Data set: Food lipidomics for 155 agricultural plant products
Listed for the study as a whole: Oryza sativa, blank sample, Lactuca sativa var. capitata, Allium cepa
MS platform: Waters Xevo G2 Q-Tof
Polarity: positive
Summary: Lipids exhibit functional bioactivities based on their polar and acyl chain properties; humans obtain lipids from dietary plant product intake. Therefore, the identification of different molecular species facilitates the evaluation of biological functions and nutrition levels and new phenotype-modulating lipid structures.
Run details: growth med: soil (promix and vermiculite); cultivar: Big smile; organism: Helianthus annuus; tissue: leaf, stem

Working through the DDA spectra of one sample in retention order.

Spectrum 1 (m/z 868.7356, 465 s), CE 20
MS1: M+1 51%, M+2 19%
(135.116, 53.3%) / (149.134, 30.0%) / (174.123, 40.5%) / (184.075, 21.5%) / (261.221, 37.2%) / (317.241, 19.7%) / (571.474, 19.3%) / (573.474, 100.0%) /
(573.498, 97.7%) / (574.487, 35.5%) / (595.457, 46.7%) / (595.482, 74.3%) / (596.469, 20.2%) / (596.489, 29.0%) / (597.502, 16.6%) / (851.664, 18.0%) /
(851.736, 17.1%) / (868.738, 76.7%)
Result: The ion is C55H98NO6+. Confidence 0.98.
Peak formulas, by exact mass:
868.738 C55H98NO6+ precursor
596.489 C35H66NO6+
596.469 C38H62NO4+
574.487 C36H64NO4+
571.474 C37H63O4+
261.221 C18H29O+
184.075 C12H10NO+
135.116 C10H15+

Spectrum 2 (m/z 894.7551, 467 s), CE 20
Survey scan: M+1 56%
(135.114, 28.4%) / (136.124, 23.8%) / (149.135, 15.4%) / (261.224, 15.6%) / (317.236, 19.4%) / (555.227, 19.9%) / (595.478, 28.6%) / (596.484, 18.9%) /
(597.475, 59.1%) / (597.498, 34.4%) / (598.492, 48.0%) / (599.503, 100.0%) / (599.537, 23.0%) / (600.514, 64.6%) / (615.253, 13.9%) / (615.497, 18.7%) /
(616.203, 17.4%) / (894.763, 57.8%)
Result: The ion is C57H100NO6+. Confidence 0.91.
Peak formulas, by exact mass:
894.763 C57H100NO6+ precursor
615.497 C39H67O5+
599.537 C40H71O3+
599.503 C39H67O4+
596.484 C35H66NO6+
261.224 C18H29O+

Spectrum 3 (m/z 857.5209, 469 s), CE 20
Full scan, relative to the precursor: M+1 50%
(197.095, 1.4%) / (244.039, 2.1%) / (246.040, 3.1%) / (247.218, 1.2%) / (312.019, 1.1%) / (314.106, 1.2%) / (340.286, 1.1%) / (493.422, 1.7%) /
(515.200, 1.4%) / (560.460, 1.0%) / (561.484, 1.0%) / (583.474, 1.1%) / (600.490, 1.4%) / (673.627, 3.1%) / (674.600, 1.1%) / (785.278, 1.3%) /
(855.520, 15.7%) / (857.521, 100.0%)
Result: Not annotated.

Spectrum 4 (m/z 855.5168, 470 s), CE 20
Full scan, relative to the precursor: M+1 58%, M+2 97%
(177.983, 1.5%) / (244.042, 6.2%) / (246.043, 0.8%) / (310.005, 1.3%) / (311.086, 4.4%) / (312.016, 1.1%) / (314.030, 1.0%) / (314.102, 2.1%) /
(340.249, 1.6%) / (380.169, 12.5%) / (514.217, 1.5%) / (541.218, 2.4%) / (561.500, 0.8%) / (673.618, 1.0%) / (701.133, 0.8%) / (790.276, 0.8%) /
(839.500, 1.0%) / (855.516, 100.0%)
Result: Unassigned.

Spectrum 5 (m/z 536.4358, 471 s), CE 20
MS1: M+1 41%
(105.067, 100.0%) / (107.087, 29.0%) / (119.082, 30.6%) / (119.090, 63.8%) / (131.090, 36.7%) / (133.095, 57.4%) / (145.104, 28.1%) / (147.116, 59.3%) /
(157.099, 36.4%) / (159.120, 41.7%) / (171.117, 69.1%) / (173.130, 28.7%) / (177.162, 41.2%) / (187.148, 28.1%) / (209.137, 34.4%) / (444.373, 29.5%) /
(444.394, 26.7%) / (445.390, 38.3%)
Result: Unknown.

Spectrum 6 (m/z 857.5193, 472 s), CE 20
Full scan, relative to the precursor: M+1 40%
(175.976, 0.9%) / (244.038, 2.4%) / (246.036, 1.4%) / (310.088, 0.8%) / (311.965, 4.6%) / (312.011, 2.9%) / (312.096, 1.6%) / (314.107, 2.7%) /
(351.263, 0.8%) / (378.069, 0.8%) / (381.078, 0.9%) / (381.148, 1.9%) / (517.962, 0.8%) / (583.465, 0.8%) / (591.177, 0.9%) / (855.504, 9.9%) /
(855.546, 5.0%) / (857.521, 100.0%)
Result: No annotation.

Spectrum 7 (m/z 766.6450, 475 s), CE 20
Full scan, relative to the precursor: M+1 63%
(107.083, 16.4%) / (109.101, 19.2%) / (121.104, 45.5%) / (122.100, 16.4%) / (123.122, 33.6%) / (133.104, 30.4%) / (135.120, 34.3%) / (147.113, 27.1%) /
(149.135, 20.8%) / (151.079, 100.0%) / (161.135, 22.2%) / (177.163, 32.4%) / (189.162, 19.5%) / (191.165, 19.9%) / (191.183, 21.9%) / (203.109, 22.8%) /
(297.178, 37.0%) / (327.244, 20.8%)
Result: Unknown.

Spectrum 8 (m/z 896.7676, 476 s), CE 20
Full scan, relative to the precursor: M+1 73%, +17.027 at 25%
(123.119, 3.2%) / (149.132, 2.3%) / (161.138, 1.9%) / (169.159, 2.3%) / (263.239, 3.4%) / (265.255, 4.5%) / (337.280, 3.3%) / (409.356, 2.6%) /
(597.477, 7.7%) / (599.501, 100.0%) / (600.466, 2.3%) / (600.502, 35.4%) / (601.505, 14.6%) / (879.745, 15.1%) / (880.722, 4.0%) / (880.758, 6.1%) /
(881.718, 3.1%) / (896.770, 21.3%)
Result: The ion is C57H102NO6+. Confidence 1.00.
Peak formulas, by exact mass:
896.770 C57H102NO6+ precursor
879.745 C57H99O6+
599.501 C39H67O4+
265.255 C18H33O+

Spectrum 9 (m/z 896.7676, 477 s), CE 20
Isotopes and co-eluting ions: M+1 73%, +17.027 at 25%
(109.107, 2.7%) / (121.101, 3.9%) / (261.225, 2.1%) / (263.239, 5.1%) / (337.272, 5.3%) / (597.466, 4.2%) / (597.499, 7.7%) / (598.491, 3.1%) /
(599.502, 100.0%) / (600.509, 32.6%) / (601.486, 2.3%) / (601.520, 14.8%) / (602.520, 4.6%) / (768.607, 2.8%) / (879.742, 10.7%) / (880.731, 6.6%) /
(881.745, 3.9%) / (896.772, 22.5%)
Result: [M+NH4]+ of TG 54:6, C57H98O6 (rule-based lipid annotation).
Peak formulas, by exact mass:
896.772 C57H102NO6+ precursor
880.731 C56H98NO6+
879.742 C57H99O6+
602.520 C38H68NO4+
601.520 C39H69O4+
599.502 C39H67O4+
337.272 C21H37O3+
263.239 C18H31O+

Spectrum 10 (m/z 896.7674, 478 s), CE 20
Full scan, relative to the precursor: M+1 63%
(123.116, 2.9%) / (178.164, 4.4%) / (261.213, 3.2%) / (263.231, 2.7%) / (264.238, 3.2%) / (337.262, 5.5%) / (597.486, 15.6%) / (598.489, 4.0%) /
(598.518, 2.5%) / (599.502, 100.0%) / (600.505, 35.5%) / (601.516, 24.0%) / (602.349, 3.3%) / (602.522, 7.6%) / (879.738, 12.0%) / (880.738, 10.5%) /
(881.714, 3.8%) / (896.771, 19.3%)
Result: Level 3: TG 54:6 | C57H98O6 | [M+NH4]+.
Peak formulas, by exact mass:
896.771 C57H102NO6+ precursor
880.738 C56H98NO6+
879.738 C57H99O6+
601.516 C39H69O4+
599.502 C39H67O4+
597.486 C39H65O4+

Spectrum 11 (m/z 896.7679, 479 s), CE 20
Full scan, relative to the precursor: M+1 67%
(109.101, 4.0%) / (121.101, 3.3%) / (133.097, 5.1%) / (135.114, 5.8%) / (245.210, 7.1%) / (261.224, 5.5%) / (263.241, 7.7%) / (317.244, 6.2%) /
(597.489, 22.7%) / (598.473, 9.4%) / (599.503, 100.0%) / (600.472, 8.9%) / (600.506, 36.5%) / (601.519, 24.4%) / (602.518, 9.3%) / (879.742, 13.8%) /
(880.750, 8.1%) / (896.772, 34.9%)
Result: Level 3: TG 54:6 | C57H98O6 | [M+NH4]+.
Peak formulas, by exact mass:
896.772 C57H102NO6+ precursor
879.742 C57H99O6+
602.518 C38H68NO4+
601.519 C39H69O4+
599.503 C39H67O4+
597.489 C39H65O4+
245.210 C14H29O3+
109.101 C8H13+

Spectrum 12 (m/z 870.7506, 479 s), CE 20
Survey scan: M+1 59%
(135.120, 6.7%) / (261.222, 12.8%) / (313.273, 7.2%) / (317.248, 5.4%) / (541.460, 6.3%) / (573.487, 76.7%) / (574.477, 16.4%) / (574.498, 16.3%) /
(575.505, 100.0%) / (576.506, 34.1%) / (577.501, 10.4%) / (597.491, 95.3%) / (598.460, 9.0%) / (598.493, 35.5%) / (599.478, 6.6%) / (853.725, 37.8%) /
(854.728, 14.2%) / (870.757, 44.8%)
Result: Lipid: TG 52:5 (C55H96O6, [M+NH4]+). Only the total of carbons and double bonds is known.
Peak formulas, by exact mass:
870.757 C55H100NO6+ precursor
853.725 C55H97O6+
597.491 C39H65O4+
575.505 C37H67O4+
573.487 C37H65O4+
541.460 C36H61O3+
317.248 C21H33O2+
313.273 C19H37O3+
261.222 C18H29O+

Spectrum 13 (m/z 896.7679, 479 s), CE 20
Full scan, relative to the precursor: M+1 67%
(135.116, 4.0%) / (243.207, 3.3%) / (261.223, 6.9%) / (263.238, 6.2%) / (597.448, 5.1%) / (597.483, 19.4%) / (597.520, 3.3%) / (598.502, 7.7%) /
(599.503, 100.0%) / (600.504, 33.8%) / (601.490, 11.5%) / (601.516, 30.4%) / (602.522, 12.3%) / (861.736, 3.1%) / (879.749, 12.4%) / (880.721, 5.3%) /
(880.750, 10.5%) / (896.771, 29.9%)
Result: The ion is C57H102NO6+. Confidence 1.00.
Peak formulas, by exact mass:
896.771 C57H102NO6+ precursor
879.749 C57H99O6+
601.516 C39H69O4+
599.503 C39H67O4+
598.502 C35H68NO6+
597.483 C39H65O4+
597.448 C38H61O5+
263.238 C18H31O+
261.223 C18H29O+
135.116 C10H15+

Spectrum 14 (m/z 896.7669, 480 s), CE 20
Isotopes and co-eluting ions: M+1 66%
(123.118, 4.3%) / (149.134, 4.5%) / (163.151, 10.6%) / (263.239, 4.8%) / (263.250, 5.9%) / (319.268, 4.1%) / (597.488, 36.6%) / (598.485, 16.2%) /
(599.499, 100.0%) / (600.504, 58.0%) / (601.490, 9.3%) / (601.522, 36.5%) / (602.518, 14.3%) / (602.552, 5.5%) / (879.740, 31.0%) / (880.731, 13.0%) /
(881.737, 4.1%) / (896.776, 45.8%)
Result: The ion is C57H102NO6+. Likely class: Glycerolipids. Confidence 1.00.
Peak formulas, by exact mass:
896.776 C57H102NO6+ precursor
879.740 C57H99O6+
602.552 C39H72NO3+
602.518 C38H68NO4+
601.522 C39H69O4+
600.504 C38H66NO4+
599.499 C39H67O4+
598.485 C38H64NO4+
597.488 C39H65O4+
263.239 C18H31O+
149.134 C11H17+
123.118 C9H15+

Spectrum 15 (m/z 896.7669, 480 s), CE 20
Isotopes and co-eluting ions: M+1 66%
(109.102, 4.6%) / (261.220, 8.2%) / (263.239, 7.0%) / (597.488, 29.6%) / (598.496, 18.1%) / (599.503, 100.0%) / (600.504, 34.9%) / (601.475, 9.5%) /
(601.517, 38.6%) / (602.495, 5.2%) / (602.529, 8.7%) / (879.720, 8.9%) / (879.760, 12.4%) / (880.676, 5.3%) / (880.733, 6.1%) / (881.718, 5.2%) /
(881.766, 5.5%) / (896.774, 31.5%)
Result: The ion is C57H102NO6+. Confidence 1.00.
Peak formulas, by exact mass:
896.774 C57H102NO6+ precursor
880.733 C56H98NO6+
601.517 C39H69O4+
599.503 C39H67O4+
597.488 C39H65O4+
263.239 C18H31O+
261.220 C18H29O+
109.102 C8H13+

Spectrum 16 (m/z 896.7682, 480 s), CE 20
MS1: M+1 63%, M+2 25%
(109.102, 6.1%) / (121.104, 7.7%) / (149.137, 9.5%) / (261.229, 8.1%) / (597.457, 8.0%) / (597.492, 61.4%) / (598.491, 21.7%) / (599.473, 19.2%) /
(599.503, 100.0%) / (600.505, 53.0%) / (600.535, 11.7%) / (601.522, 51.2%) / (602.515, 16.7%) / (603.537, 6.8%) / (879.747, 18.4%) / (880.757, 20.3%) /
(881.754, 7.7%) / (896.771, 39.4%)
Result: Level 3: TG 54:6 | C57H98O6 | [M+NH4]+.
Peak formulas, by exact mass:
896.771 C57H102NO6+ precursor
879.747 C57H99O6+
603.537 C39H71O4+
602.515 C38H68NO4+
601.522 C39H69O4+
600.535 C39H70NO3+
599.503 C39H67O4+
597.492 C39H65O4+
109.102 C8H13+

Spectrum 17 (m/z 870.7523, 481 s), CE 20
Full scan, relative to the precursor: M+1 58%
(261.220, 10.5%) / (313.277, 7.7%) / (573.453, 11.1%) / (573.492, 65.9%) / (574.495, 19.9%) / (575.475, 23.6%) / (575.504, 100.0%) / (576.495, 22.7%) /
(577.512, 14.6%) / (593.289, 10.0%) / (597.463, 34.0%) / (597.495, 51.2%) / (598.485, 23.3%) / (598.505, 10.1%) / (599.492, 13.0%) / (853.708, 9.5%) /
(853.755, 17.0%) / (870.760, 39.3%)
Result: The ion is C55H100NO6+. Confidence 0.95.
Peak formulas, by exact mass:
870.760 C55H100NO6+ precursor
598.505 C35H68NO6+
598.485 C38H64NO4+
576.495 C36H66NO4+
575.504 C37H67O4+
573.492 C37H65O4+
573.453 C36H61O5+
261.220 C18H29O+

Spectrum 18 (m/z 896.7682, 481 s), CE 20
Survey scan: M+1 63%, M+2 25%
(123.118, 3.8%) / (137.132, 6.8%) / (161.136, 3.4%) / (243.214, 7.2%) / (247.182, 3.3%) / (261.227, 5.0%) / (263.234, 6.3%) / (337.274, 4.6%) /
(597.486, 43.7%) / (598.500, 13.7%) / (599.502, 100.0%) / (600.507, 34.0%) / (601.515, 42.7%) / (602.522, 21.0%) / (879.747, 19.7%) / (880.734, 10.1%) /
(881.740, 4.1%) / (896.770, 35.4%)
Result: Lipid: TG 54:6 (C57H98O6, [M+NH4]+). Only the total of carbons and double bonds is known.
Peak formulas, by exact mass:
896.770 C57H102NO6+ precursor
880.734 C56H98NO6+
879.747 C57H99O6+
601.515 C39H69O4+
599.502 C39H67O4+
598.500 C35H68NO6+
597.486 C39H65O4+
337.274 C21H37O3+
137.132 C10H17+

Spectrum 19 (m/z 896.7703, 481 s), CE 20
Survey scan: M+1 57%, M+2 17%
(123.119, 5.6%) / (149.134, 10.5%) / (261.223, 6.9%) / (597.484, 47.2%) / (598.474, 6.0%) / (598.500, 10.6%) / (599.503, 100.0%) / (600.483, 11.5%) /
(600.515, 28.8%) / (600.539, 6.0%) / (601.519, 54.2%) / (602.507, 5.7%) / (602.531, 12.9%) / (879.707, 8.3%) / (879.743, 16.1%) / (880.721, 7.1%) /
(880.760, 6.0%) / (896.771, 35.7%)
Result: The ion is C57H102NO6+. Likely class: Glycerolipids. Confidence 1.00.
Peak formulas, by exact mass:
896.771 C57H102NO6+ precursor
879.743 C57H99O6+
602.531 C35H72NO6+
601.519 C39H69O4+
600.539 C39H70NO3+
600.515 C35H70NO6+
599.503 C39H67O4+
598.500 C35H68NO6+
597.484 C39H65O4+
261.223 C18H29O+

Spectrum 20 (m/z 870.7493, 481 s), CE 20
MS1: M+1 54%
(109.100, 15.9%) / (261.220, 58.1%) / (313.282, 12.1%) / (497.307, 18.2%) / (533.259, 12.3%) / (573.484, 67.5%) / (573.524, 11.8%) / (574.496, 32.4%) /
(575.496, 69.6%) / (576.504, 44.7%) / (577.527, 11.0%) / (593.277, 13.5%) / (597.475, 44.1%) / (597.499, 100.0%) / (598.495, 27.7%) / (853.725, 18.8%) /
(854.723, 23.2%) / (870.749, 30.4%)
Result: The ion is C55H100NO6+. Likely class: Glycerolipids. Confidence 0.95.
Peak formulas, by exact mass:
870.749 C55H100NO6+ precursor
854.723 C54H96NO6+
853.725 C55H97O6+
576.504 C36H66NO4+
573.524 C38H69O3+
573.484 C37H65O4+
261.220 C18H29O+

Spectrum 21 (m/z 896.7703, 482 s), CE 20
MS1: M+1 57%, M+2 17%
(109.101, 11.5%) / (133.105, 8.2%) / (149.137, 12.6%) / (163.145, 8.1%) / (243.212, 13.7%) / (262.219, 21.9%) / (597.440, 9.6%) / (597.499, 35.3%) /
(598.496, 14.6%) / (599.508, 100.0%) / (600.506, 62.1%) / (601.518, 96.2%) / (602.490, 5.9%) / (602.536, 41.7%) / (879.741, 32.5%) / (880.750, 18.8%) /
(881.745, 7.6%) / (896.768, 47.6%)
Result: The ion is C57H102NO6+. Confidence 0.97.
Peak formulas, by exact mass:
896.768 C57H102NO6+ precursor
879.741 C57H99O6+
602.536 C35H72NO6+
601.518 C39H69O4+
599.508 C39H67O4+
262.219 C17H28NO+
243.212 C18H27+
109.101 C8H13+

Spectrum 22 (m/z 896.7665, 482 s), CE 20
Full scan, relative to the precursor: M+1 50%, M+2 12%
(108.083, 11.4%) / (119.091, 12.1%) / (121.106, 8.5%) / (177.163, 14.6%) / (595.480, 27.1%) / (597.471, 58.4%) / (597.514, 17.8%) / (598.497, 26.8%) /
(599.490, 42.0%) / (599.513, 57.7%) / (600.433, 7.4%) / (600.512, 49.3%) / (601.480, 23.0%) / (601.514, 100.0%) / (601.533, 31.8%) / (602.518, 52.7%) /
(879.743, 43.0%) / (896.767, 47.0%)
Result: The ion is C57H102NO6+. Likely class: Glycerolipids. Confidence 0.96.
Peak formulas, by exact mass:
896.767 C57H102NO6+ precursor
879.743 C57H99O6+
602.518 C38H68NO4+
601.514 C39H69O4+
601.480 C38H65O5+
177.163 C13H21+

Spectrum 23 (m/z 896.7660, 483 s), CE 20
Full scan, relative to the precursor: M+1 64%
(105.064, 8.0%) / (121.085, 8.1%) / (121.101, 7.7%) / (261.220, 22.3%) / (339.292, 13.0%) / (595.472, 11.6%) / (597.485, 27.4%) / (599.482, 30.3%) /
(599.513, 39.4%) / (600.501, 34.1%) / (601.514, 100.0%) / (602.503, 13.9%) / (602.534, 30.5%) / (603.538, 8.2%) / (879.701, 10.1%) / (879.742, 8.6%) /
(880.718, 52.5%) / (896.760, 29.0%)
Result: The ion is C57H102NO6+. Confidence 0.97.
Peak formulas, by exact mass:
896.760 C57H102NO6+ precursor
879.742 C57H99O6+
602.534 C35H72NO6+
601.514 C39H69O4+
600.501 C38H66NO4+
597.485 C39H65O4+
595.472 C39H63O4+
261.220 C18H29O+
121.101 C9H13+
121.085 C5H13O3+

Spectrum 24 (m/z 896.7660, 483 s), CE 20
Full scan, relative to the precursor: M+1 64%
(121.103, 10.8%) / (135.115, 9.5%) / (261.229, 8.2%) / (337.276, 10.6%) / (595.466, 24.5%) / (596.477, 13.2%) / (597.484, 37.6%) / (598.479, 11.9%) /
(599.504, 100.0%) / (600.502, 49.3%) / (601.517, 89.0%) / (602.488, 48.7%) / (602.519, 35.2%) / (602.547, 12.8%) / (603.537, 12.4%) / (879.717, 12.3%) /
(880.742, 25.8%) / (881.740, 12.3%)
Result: The ion is C57H102NO6+. Confidence 0.98.
Peak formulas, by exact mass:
880.742 C56H98NO6+
603.537 C39H71O4+
602.547 C39H72NO3+
601.517 C39H69O4+
600.502 C38H66NO4+
599.504 C39H67O4+
598.479 C38H64NO4+
597.484 C39H65O4+

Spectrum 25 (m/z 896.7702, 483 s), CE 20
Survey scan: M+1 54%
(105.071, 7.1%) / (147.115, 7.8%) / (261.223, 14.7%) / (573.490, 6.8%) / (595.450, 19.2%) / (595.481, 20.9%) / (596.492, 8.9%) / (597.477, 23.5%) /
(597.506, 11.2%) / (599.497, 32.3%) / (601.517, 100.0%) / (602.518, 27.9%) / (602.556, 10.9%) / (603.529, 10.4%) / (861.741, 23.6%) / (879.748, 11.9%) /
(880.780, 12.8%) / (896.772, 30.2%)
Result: The ion is C57H102NO6+. Likely class: Glycerolipids. Confidence 0.98.
Peak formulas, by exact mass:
896.772 C57H102NO6+ precursor
879.748 C57H99O6+
602.556 C39H72NO3+
601.517 C39H69O4+
597.506 C36H69O6+
596.492 C35H66NO6+
573.490 C37H65O4+
261.223 C18H29O+
105.071 C8H9+

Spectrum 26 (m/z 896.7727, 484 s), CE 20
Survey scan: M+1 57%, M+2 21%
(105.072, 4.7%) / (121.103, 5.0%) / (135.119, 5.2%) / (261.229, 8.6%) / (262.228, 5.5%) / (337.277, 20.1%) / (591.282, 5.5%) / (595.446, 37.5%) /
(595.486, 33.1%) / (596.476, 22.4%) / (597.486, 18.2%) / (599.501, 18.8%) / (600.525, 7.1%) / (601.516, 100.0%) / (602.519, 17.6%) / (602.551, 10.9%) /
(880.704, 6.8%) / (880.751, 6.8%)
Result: The ion is C57H102NO6+. Confidence 0.90.
Peak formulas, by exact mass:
602.551 C39H72NO3+
601.516 C39H69O4+
600.525 C35H70NO6+
599.501 C39H67O4+
597.486 C39H65O4+

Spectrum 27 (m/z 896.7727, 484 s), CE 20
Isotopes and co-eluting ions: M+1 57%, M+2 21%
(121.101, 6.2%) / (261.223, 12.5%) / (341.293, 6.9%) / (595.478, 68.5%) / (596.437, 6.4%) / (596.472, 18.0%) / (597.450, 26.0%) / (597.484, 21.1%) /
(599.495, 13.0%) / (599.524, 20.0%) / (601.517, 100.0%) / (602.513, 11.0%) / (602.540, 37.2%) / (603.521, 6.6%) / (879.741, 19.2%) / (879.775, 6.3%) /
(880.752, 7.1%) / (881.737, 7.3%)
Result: The ion is C57H102NO6+. Confidence 0.94.
Peak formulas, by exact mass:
879.741 C57H99O6+
602.540 C35H72NO6+
602.513 C38H68NO4+
601.517 C39H69O4+
599.524 C36H71O6+
597.484 C39H65O4+
597.450 C38H61O5+
596.472 C38H62NO4+
261.223 C18H29O+
121.101 C9H13+

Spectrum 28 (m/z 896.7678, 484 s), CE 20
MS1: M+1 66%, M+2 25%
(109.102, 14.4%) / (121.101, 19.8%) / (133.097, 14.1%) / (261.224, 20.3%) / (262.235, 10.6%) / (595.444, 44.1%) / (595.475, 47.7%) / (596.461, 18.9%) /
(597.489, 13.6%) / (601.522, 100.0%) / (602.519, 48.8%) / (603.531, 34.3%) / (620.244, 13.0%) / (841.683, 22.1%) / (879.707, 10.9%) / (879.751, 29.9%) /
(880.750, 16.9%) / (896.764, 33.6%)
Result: The ion is C57H102NO6+. Confidence 0.99.
Peak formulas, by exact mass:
896.764 C57H102NO6+ precursor
879.751 C57H99O6+
603.531 C39H71O4+
602.519 C38H68NO4+
601.522 C39H69O4+
597.489 C39H65O4+
595.475 C39H63O4+
121.101 C9H13+
109.102 C8H13+

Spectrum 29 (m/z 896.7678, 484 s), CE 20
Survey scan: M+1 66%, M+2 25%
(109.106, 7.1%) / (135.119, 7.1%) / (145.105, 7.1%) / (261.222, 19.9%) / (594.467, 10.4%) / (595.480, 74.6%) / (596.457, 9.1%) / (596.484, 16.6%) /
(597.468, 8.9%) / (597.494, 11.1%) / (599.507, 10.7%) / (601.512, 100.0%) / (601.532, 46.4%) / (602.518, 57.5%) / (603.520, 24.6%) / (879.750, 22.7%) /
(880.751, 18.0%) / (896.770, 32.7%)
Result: The ion is C57H102NO6+. Confidence 0.99.
Peak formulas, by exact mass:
896.770 C57H102NO6+ precursor
879.750 C57H99O6+
602.518 C38H68NO4+
599.507 C39H67O4+
261.222 C18H29O+
